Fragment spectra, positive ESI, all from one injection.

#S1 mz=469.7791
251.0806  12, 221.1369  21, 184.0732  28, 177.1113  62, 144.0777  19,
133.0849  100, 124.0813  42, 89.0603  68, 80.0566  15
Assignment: Not annotated. tR 259 s.

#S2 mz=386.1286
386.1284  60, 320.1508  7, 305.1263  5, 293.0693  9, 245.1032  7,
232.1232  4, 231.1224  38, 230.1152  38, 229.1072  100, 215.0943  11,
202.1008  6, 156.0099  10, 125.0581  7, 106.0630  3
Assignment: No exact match. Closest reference: Sulfapyrazole, Cc1cc(NS(=O)(=O)c2ccc(N)cc2)n(-c2ccccc2)n1 ([M+H]+ 329.1067), shifted by +57.0215 (+C2H3NO). Formula C18H19N5O3S, [M+H]+. Treat the relationship as a lead only. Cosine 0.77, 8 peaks. tR 352 s.

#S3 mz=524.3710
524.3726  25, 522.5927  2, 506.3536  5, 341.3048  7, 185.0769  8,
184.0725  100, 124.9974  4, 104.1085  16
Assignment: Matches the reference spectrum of LPC 18:0: C26H54NO7P, ion [M+H]+. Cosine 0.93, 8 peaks. tR 459 s.

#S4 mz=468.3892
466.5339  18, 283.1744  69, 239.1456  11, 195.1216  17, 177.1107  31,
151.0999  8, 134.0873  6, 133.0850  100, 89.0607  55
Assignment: Likely formula C24H50O7 ([M+NH4]+, ion C24H54NO7+). Likely class: Organooxygen compounds. tR 466 s.
Ranked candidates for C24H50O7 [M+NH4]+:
  Hexaethylene glycol monododecyl ether, CCCCCCCCCCCCOCCOCCOCCOCCOCCOCCO, p=30%
  CCCCCCCCCCC(C)OCCOCCOCCOCCOCCOCCO (in silico), p=7%
  CC(C)CC(C)CC(CC(C)C)OCCOCCOCCOCCOCCOCCO, p=7%
  none of these, p=56%

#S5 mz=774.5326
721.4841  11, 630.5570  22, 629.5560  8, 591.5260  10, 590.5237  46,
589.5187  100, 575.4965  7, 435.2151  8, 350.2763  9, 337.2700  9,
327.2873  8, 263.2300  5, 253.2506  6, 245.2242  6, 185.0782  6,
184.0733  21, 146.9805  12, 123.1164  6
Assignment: Likely formula C41H76NO10P ([M+H]+, ion C41H77NO10P+). Likely class: Glycerophospholipids. tR 542 s.

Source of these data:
Source given for the study: food metagenome
Mass spectrometer: maXis
Study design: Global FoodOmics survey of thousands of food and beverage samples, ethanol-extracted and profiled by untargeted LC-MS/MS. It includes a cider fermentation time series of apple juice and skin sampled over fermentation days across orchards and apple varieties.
Material: food
Method: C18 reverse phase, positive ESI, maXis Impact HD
Extract: ethanol-water
Dataset: GFOP - Food - Plate1-26;28
MassIVE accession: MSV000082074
